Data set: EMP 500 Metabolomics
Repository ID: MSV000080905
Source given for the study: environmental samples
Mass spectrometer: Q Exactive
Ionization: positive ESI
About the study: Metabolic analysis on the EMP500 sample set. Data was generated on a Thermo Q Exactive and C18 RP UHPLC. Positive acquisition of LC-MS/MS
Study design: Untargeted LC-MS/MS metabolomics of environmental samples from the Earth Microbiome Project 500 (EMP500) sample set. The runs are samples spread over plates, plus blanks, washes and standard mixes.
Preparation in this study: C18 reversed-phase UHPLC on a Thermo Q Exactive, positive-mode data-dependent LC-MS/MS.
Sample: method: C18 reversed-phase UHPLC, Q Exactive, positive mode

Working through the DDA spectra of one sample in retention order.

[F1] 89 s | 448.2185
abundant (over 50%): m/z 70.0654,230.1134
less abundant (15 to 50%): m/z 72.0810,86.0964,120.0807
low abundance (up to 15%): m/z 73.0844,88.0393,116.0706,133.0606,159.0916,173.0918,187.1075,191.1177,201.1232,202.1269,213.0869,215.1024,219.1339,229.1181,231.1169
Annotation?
C21H30N5O6+; most likely C21H29N5O6 as [M+H]+. No structure assigned. Class: Polypeptides. (p = 1.00).
Assigned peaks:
  70.0654 C4H8N+
  72.0810 C4H10N+
  86.0964 C5H12N+
  120.0807 C8H10N+
  133.0606 C4H9N2O3+
  187.1075 C8H15N2O3+
  191.1177 C11H15N2O+
  201.1232 C9H17N2O3+
  213.0869 C9H13N2O4+
  219.1339 C9H19N2O4+
  229.1181 C10H17N2O4+
  230.1134 C9H16N3O4+
Possible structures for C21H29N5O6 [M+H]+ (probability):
  0.12 CC(N)C(=O)NC(Cc1ccccc1)C(=O)N1CCCC1C(=O)NC(CC(N)=O)C(=O)O (in silico)
  0.03 CC(NC(=O)C(N)Cc1ccccc1)C(=O)N1CCCC1C(=O)NC(CC(N)=O)C(=O)O (in silico)
  0.85 something else

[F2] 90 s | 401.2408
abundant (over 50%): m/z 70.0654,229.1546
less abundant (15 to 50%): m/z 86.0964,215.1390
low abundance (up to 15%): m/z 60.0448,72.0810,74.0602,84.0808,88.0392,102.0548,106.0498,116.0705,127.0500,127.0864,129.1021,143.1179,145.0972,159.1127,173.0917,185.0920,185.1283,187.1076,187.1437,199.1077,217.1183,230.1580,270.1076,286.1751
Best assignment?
C18H33N4O6+; most likely C18H32N4O6 as [M+H]+. No structure assigned. (p = 0.93).
Assigned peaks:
  60.0448 C2H6NO+
  70.0654 C4H8N+
  72.0810 C4H10N+
  84.0808 C5H10N+
  86.0964 C5H12N+
  106.0498 C3H8NO3+
  116.0705 C5H10NO2+
  127.0864 C6H11N2O+
  129.1021 C6H13N2O+
  159.1127 C7H15N2O2+
  173.0917 C7H13N2O3+
  187.1076 C8H15N2O3+
  187.1437 C9H19N2O2+
  215.1390 C10H19N2O3+ loss of C8H14N2O3
  217.1183 C9H17N2O4+ loss of C9H16N2O2
  229.1546 C11H21N2O3+ loss of C7H12N2O3

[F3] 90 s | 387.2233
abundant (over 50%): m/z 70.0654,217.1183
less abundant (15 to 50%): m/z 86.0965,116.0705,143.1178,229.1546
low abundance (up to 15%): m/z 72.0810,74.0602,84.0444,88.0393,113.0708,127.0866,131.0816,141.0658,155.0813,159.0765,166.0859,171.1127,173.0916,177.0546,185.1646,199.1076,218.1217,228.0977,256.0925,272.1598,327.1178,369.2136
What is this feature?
C17H31N4O6+; most likely C17H30N4O6 as [M+H]+. No structure assigned. (p = 0.96).
Assigned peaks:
  70.0654 C4H8N+
  72.0810 C4H10N+
  74.0602 C3H8NO+
  86.0965 C5H12N+
  113.0708 C5H9N2O+
  116.0705 C5H10NO2+
  143.1178 C7H15N2O+
  171.1127 C8H15N2O2+
  199.1076 C9H15N2O3+ loss of C8H16N2O3
  217.1183 C9H17N2O4+ loss of C8H14N2O2
  229.1546 C11H21N2O3+ loss of C6H10N2O3
  272.1598 C12H22N3O4+ loss of C5H9NO2
Possible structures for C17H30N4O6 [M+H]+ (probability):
  0.07 CCC(C)C(NC(=O)CN)C(=O)N1CCCC1C(=O)NC(C(=O)O)C(C)O (in silico)
  0.03 CC(C)CC(NC(=O)CN)C(=O)N1CCCC1C(=O)NC(C(=O)O)C(C)O (in silico)
  0.90 something else

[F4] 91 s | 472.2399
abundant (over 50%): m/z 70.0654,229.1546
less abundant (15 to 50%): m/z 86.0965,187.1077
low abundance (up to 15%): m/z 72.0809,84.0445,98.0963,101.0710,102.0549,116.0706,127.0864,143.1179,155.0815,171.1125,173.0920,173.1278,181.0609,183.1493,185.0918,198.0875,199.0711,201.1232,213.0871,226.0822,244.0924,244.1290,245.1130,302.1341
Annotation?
C20H34N5O8+; most likely C20H33N5O8 as [M+H]+. No structure assigned. (p = 0.96).
Assigned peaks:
  70.0654 C4H8N+
  72.0809 C4H10N+
  84.0445 C4H6NO+
  86.0965 C5H12N+
  102.0549 C4H8NO2+
  116.0706 C5H10NO2+
  143.1179 C7H15N2O+
  155.0815 C7H11N2O2+
  171.1125 C8H15N2O2+
  173.0920 C7H13N2O3+
  181.0609 C8H9N2O3+
  185.0918 C8H13N2O3+
  187.1077 C8H15N2O3+
  201.1232 C9H17N2O3+
  213.0871 C9H13N2O4+
  226.0822 C9H12N3O4+
  229.1546 C11H21N2O3+
  244.0924 C9H14N3O5+
  244.1290 C10H18N3O4+
  245.1130 C10H17N2O5+
  302.1341 C12H20N3O6+ loss of C8H14N2O2

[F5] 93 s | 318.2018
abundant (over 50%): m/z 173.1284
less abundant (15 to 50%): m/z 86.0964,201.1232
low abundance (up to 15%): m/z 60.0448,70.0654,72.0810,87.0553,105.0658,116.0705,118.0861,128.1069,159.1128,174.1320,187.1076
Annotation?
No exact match. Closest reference: Ser-Ile, CCC(C)C(NC(=O)C(N)CO)C(=O)O ([M+H]+ 219.1339), shifted by +99.0684 (+C5H9NO). Ion C14H28N3O5+, neutral C14H27N3O5. The formula is firmer than the structure.
Assigned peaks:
  60.0448 C2H6NO+
  70.0654 C4H8N+
  72.0810 C4H10N+
  86.0964 C5H12N+
  87.0553 C3H7N2O+
  105.0658 C3H9N2O2+
  116.0705 C5H10NO2+
  118.0861 C5H12NO2+
  128.1069 C7H14NO+ loss of C7H14N2O4
  159.1128 C7H15N2O2+ loss of C7H13NO3
  173.1284 C8H17N2O2+ loss of C6H11NO3
  187.1076 C8H15N2O3+ loss of C6H13NO2
  201.1232 C9H17N2O3+ loss of C5H11NO2

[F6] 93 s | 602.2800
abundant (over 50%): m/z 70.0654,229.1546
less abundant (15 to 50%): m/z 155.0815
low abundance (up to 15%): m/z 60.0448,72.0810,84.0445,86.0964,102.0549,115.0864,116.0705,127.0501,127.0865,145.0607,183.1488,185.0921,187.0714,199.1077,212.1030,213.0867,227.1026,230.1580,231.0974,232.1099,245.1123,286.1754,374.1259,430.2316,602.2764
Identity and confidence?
C24H40N7O11+; most likely C24H39N7O11 as [M+H]+. No structure assigned. (p = 0.95).
Assigned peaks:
  70.0654 C4H8N+
  72.0810 C4H10N+
  86.0964 C5H12N+
  102.0549 C4H8NO2+
  116.0705 C5H10NO2+
  127.0865 C6H11N2O+
  145.0607 C5H9N2O3+
  155.0815 C7H11N2O2+
  183.1488 C10H19N2O+
  213.0867 C9H13N2O4+
  227.1026 C10H15N2O4+
  229.1546 C11H21N2O3+
  245.1123 C10H17N2O5+
  286.1754 C13H24N3O4+
  602.2764 C24H40N7O11+ (precursor)

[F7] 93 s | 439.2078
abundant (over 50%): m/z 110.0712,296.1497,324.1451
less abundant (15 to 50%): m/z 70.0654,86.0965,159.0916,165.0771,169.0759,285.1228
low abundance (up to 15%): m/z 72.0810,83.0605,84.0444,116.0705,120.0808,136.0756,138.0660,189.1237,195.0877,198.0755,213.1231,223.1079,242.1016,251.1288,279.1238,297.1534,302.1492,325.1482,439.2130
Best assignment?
C22H27N6O4+; most likely C22H26N6O4 as [M+H]+. No structure assigned. Class: Carboxylic acids and derivatives. (p = 0.98).
Assigned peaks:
  70.0654 C4H8N+
  72.0810 C4H10N+
  83.0605 C4H7N2+
  84.0444 C4H6NO+
  86.0965 C5H12N+
  110.0712 C5H8N3+
  116.0705 C5H10NO2+
  120.0808 C8H10N+
  136.0756 C8H10NO+
  138.0660 C6H8N3O+
  159.0916 C10H11N2+
  165.0771 C7H9N4O+
  169.0759 C11H9N2+
  189.1237 C8H17N2O3+
  195.0877 C8H11N4O2+
  198.0755 C9H12NO4+
  213.1231 C10H17N2O3+
  223.1079 C11H15N2O3+
  279.1238 C16H15N4O+ loss of C6H12N2O3
  285.1228 C16H17N2O3+ loss of C6H10N4O
  296.1497 C16H18N5O+ loss of C6H9NO3
  302.1492 C16H20N3O3+ loss of C6H7N3O
  324.1451 C17H18N5O2+ loss of C5H9NO2
  439.2130 C22H27N6O4+ (precursor)
Possible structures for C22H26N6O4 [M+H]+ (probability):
  0.58 NC(Cc1cnc[nH]1)C(=O)NC(Cc1c[nH]c2ccccc12)C(=O)N1CCCC1C(=O)O
  0.05 NC(Cc1c[nH]c2ccccc12)C(=O)NC(Cc1cnc[nH]1)C(=O)N1CCCC1C(=O)O
  0.37 something else

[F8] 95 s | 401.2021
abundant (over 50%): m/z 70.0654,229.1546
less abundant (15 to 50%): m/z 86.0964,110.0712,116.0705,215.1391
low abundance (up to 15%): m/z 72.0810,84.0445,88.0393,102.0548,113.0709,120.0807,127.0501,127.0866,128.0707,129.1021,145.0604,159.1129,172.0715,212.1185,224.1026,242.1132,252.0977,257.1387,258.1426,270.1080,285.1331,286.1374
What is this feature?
C17H29N4O7+; most likely C17H28N4O7 as [M+H]+. No structure assigned. Class: Polypeptides. (p = 0.94).
Assigned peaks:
  70.0654 C4H8N+
  72.0810 C4H10N+
  84.0445 C4H6NO+
  86.0964 C5H12N+
  102.0548 C4H8NO2+
  110.0712 C5H8N3+
  113.0709 C5H9N2O+
  116.0705 C5H10NO2+
  120.0807 C8H10N+
  127.0501 C5H7N2O2+
  159.1129 C7H15N2O2+
  212.1185 C13H14N3+ loss of C4H15NO7
  215.1391 C10H19N2O3+ loss of C7H10N2O4
  229.1546 C11H21N2O3+ loss of C6H8N2O4
  242.1132 C10H16N3O4+ loss of C7H13NO3
  270.1080 C11H16N3O5+ loss of C6H13NO2
Possible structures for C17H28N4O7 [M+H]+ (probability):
  0.09 CCC(C)C(NC(=O)C1CCCN1C(=O)CNC(=O)C(N)CC(=O)O)C(=O)O (in silico)
  0.04 CC(C)CC(NC(=O)C1CCCN1C(=O)CNC(=O)C(N)CC(=O)O)C(=O)O (in silico)
  0.87 something else

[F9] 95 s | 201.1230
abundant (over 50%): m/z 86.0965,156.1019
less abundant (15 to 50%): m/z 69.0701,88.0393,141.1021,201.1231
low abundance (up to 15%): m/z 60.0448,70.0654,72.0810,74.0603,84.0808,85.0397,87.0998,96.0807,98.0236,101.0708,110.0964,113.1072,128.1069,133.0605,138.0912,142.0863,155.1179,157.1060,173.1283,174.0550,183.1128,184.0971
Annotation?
Ion formula probably C9H17N2O3+. (p = 0.89).
Assigned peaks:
  69.0701 C5H9+ loss of C4H8N2O3
  70.0654 C4H8N+ loss of C5H9NO3
  72.0810 C4H10N+ loss of C5H7NO3
  86.0965 C5H12N+ loss of C4H5NO3
  88.0393 C3H6NO2+ loss of C6H11NO
  96.0807 C6H10N+ loss of C3H7NO3
  98.0236 C4H4NO2+ loss of C5H13NO
  110.0964 C7H12N+ loss of C2H5NO3
  113.1072 C6H13N2+ loss of C3H4O3
  128.1069 C7H14NO+ loss of C2H3NO2
  138.0912 C8H12NO+ loss of CH5NO2
  141.1021 C7H13N2O+ loss of C2H4O2
  142.0863 C7H12NO2+ loss of C2H5NO
  156.1019 C8H14NO2+ loss of CH3NO
  173.1283 C8H17N2O2+ loss of CO
  183.1128 C9H15N2O2+ loss of H2O
  184.0971 C9H14NO3+ loss of NH3
  201.1231 C9H17N2O3+ (precursor)

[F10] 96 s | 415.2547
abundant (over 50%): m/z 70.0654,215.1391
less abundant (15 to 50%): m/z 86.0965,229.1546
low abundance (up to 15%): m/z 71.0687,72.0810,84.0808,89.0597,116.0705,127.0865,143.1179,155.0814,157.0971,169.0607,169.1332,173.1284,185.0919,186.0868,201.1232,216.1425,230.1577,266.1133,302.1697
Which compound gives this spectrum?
C19H35N4O6+; most likely C19H34N4O6 as [M+H]+. No structure assigned. Class: Polypeptides. (p = 0.97).
Assigned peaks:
  70.0654 C4H8N+
  72.0810 C4H10N+
  86.0965 C5H12N+
  116.0705 C5H10NO2+
  173.1284 C8H17N2O2+
  201.1232 C9H17N2O3+
  215.1391 C10H19N2O3+
  229.1546 C11H21N2O3+ loss of C8H14N2O3
Possible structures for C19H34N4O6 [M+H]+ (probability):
  0.08 CCC(C)C(NC(=O)C(N)CO)C(=O)N1CCCC1C(=O)NC(C(=O)O)C(C)C (in silico)
  0.04 CC(C)CC(NC(=O)C(N)CO)C(=O)N1CCCC1C(=O)NC(C(=O)O)C(C)C (in silico)
  0.88 something else

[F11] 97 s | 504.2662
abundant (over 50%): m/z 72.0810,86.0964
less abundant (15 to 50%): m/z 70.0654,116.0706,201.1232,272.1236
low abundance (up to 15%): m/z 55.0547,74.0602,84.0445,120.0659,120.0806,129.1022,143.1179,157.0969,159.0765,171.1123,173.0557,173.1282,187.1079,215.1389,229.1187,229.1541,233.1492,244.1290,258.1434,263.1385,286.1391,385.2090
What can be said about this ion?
C21H38N5O9+; most likely C21H37N5O9 as [M+H]+. No structure assigned. (p = 0.97).
Assigned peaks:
  70.0654 C4H8N+
  72.0810 C4H10N+
  74.0602 C3H8NO+
  84.0445 C4H6NO+
  86.0964 C5H12N+
  116.0706 C5H10NO2+
  120.0659 C4H10NO3+
  120.0806 C8H10N+
  129.1022 C6H13N2O+
  143.1179 C7H15N2O+
  159.0765 C6H11N2O3+
  171.1123 C8H15N2O2+
  173.0557 C6H9N2O4+
  173.1282 C8H17N2O2+
  187.1079 C8H15N2O3+
  201.1232 C9H17N2O3+
  215.1389 C10H19N2O3+
  229.1187 C10H17N2O4+
  229.1541 C11H21N2O3+
  233.1492 C10H21N2O4+
  244.1290 C10H18N3O4+
  263.1385 C14H19N2O3+
  272.1236 C11H18N3O5+
Possible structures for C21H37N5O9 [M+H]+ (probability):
  0.11 CC(C)CC(NC(=O)C(CC(=O)O)NC(=O)CNC(=O)C(N)C(C)C)C(=O)NC(C(=O)O)C(C)O (in silico)
  0.89 something else

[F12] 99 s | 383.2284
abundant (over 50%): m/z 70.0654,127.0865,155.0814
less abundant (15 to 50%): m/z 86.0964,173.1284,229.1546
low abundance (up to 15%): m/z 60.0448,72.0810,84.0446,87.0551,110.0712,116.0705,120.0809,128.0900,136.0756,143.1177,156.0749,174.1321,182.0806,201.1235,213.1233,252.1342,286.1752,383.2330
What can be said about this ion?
C18H31N4O5+; most likely C18H30N4O5 as [M+H]+. No structure assigned. (p = 0.96).
Assigned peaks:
  70.0654 C4H8N+
  72.0810 C4H10N+
  86.0964 C5H12N+
  110.0712 C5H8N3+
  116.0705 C5H10NO2+
  127.0865 C6H11N2O+
  155.0814 C7H11N2O2+
  173.1284 C8H17N2O2+
  213.1233 C10H17N2O3+ loss of C8H14N2O2
  229.1546 C11H21N2O3+ loss of C7H10N2O2
  252.1342 C12H18N3O3+ loss of C6H13NO2
  383.2330 C18H31N4O5+ (precursor)
Possible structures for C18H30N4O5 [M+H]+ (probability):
  0.10 CC(C)CC(NC(=O)C1CCCN1C(=O)C1CCCN1C(=O)CN)C(=O)O (in silico)
  0.06 CCC(C)C(NC(=O)C1CCCN1C(=O)C1CCCN1C(=O)CN)C(=O)O (in silico)
  0.84 something else

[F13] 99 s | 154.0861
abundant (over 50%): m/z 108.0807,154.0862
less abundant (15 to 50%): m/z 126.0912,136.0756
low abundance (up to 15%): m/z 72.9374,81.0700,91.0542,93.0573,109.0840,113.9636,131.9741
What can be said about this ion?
Composition C8H12NO2+; not identified further. (p = 1.00).
Assigned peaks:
  81.0700 C6H9+ loss of C2H3NO2
  91.0542 C7H7+ loss of CH5NO2
  108.0807 C7H10N+ loss of CH2O2
  126.0912 C7H12NO+ loss of CO
  136.0756 C8H10NO+ loss of H2O
  154.0862 C8H12NO2+ (precursor)

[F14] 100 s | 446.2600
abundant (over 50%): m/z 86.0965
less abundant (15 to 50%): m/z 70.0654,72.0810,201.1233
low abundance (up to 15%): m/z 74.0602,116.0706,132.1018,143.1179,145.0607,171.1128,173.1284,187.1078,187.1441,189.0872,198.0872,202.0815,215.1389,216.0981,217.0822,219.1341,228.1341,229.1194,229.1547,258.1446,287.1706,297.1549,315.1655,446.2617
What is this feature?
C19H36N5O7+; most likely C19H35N5O7 as [M+H]+. No structure assigned. Class: Polypeptides. (p = 0.95).
Assigned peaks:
  70.0654 C4H8N+
  72.0810 C4H10N+
  74.0602 C3H8NO+
  86.0965 C5H12N+
  116.0706 C5H10NO2+
  132.1018 C6H14NO2+
  143.1179 C7H15N2O+
  145.0607 C5H9N2O3+
  171.1128 C8H15N2O2+
  173.1284 C8H17N2O2+
  187.1441 C9H19N2O2+
  189.0872 C7H13N2O4+
  201.1233 C9H17N2O3+
  215.1389 C10H19N2O3+
  216.0981 C8H14N3O4+
  217.0822 C8H13N2O5+
  219.1341 C9H19N2O4+
  228.1341 C10H18N3O3+
  229.1547 C11H21N2O3+
  258.1446 C11H20N3O4+ loss of C8H16N2O3
  297.1549 C13H21N4O4+ loss of C6H15NO3
  315.1655 C13H23N4O5+ loss of C6H13NO2
  446.2617 C19H36N5O7+ (precursor)

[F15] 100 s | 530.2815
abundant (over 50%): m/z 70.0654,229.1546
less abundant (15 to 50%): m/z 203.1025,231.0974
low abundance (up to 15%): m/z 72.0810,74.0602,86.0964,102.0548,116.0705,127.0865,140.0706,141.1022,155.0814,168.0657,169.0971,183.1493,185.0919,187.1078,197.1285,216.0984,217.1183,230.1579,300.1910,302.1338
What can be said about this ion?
C23H40N5O9+; most likely C23H39N5O9 as [M+H]+. No structure assigned. Class: Polypeptides. (p = 0.98).
Assigned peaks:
  70.0654 C4H8N+
  72.0810 C4H10N+
  74.0602 C3H8NO+
  86.0964 C5H12N+
  116.0705 C5H10NO2+
  141.1022 C7H13N2O+
  169.0971 C8H13N2O2+
  203.1025 C8H15N2O4+
  217.1183 C9H17N2O4+
  229.1546 C11H21N2O3+
  231.0974 C9H15N2O5+
  300.1910 C14H26N3O4+
  302.1338 C12H20N3O6+

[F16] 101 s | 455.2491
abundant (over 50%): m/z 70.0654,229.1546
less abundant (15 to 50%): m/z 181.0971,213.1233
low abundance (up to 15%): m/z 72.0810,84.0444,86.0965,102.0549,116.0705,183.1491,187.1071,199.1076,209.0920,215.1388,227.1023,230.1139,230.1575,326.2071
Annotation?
C21H35N4O7+; most likely C21H34N4O7 as [M+H]+. No structure assigned. (p = 0.94).
Assigned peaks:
  70.0654 C4H8N+
  72.0810 C4H10N+
  84.0444 C4H6NO+
  86.0965 C5H12N+
  102.0549 C4H8NO2+
  116.0705 C5H10NO2+
  181.0971 C9H13N2O2+
  183.1491 C10H19N2O+
  199.1076 C9H15N2O3+
  209.0920 C10H13N2O3+
  213.1233 C10H17N2O3+
  229.1546 C11H21N2O3+

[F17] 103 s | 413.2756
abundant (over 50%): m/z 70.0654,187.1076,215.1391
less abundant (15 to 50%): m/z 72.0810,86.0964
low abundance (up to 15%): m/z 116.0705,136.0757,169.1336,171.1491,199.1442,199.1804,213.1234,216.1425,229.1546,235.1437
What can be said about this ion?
C20H37N4O5+; most likely C20H36N4O5 as [M+H]+. No structure assigned. (p = 0.99).
Assigned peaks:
  70.0654 C4H8N+
  72.0810 C4H10N+
  86.0964 C5H12N+
  116.0705 C5H10NO2+
  136.0757 C8H10NO+
  171.1491 C9H19N2O+
  187.1076 C8H15N2O3+
  199.1804 C11H23N2O+
  213.1234 C10H17N2O3+
  215.1391 C10H19N2O3+ loss of C10H18N2O2
Possible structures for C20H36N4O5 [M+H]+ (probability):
  0.06 CC(C)C(N)C(=O)NC(C(=O)N1CCCC1C(=O)NC(C(=O)O)C(C)C)C(C)C (in silico)
  0.04 CCC(C)C(NC(=O)C(N)CC(C)C)C(=O)N1CCCC1C(=O)NC(C)C(=O)O
  0.90 something else

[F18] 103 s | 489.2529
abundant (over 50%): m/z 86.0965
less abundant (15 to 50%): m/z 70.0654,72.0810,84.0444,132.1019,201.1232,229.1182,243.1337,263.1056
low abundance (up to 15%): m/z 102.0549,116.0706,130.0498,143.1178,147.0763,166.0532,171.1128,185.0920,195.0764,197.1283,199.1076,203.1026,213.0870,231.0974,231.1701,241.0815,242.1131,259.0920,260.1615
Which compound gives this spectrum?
C21H37N4O9+; most likely C21H36N4O9 as [M+H]+. No structure assigned. (p = 0.96).
Assigned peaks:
  70.0654 C4H8N+
  72.0810 C4H10N+
  84.0444 C4H6NO+
  86.0965 C5H12N+
  102.0549 C4H8NO2+
  116.0706 C5H10NO2+
  130.0498 C5H8NO3+
  132.1019 C6H14NO2+
  143.1178 C7H15N2O+
  147.0763 C5H11N2O3+
  171.1128 C8H15N2O2+
  185.0920 C8H13N2O3+
  195.0764 C9H11N2O3+
  197.1283 C10H17N2O2+
  199.1076 C9H15N2O3+
  201.1232 C9H17N2O3+
  203.1026 C8H15N2O4+
  213.0870 C9H13N2O4+
  229.1182 C10H17N2O4+
  231.0974 C9H15N2O5+
  231.1701 C11H23N2O3+
  241.0815 C10H13N2O5+
  242.1131 C10H16N3O4+
  243.1337 C11H19N2O4+
  259.0920 C10H15N2O6+
  263.1056 C18H15O2+
Possible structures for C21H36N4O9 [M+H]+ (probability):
  0.09 CC(C)CC(NC(=O)C(CCC(=O)O)NC(=O)C(CCC(=O)O)NC(=O)C(N)C(C)C)C(=O)O (in silico)
  0.03 CCC(C)C(NC(=O)C(CCC(=O)O)NC(=O)C(CCC(=O)O)NC(=O)C(N)C(C)C)C(=O)O (in silico)
  0.88 something else

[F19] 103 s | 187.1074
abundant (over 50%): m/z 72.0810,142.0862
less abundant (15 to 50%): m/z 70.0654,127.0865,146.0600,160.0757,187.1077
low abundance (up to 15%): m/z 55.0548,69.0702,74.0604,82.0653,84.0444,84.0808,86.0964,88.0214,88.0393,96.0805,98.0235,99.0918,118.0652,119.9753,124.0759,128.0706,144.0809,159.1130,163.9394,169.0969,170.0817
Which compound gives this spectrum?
Composition C8H15N2O3+; not identified further. Class: Carboxylic acids and derivatives. (p = 0.99) Possibly an in-source product of F17.
Assigned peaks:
  55.0548 C4H7+ loss of C4H8N2O3
  69.0702 C5H9+ loss of C3H6N2O3
  70.0654 C4H8N+ loss of C4H7NO3
  72.0810 C4H10N+ loss of C4H5NO3
  74.0604 C3H8NO+ loss of C5H7NO2
  82.0653 C5H8N+ loss of C3H7NO3
  84.0444 C4H6NO+ loss of C4H9NO2
  84.0808 C5H10N+ loss of C3H5NO3
  86.0964 C5H12N+ loss of C3H3NO3
  88.0393 C3H6NO2+ loss of C5H9NO
  96.0805 C6H10N+ loss of C2H5NO3
  98.0235 C4H4NO2+ loss of C4H11NO
  99.0918 C5H11N2+ loss of C3H4O3
  124.0759 C7H10NO+ loss of CH5NO2
  127.0865 C6H11N2O+ loss of C2H4O2
  128.0706 C6H10NO2+ loss of C2H5NO
  142.0862 C7H12NO2+ loss of CH3NO
  159.1130 C7H15N2O2+ loss of CO
  169.0969 C8H13N2O2+ loss of H2O
  170.0817 C8H12NO3+ loss of NH3
  187.1077 C8H15N2O3+ (precursor)

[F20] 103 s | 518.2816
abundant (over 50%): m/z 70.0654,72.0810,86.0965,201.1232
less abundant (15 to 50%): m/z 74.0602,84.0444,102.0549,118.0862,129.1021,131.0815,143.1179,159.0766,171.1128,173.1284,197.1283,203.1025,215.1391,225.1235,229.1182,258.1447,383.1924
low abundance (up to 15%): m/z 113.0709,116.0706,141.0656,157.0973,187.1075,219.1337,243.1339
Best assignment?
Composition C22H40N5O9+; not identified further. Another ion of the same compound would help confirm this. (p = 0.91).
Assigned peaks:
  70.0654 C4H8N+
  72.0810 C4H10N+
  74.0602 C3H8NO+
  84.0444 C4H6NO+
  86.0965 C5H12N+
  102.0549 C4H8NO2+
  113.0709 C5H9N2O+
  116.0706 C5H10NO2+
  118.0862 C5H12NO2+
  129.1021 C6H13N2O+
  131.0815 C5H11N2O2+
  141.0656 C6H9N2O2+
  143.1179 C7H15N2O+
  157.0973 C7H13N2O2+
  159.0766 C6H11N2O3+
  171.1128 C8H15N2O2+
  173.1284 C8H17N2O2+
  187.1075 C8H15N2O3+
  197.1283 C10H17N2O2+
  201.1232 C9H17N2O3+
  203.1025 C8H15N2O4+
  215.1391 C10H19N2O3+
  219.1337 C9H19N2O4+
  225.1235 C11H17N2O3+
  229.1182 C10H17N2O4+
  243.1339 C11H19N2O4+
  258.1447 C11H20N3O4+
  383.1924 C17H27N4O6+ loss of C5H13NO3
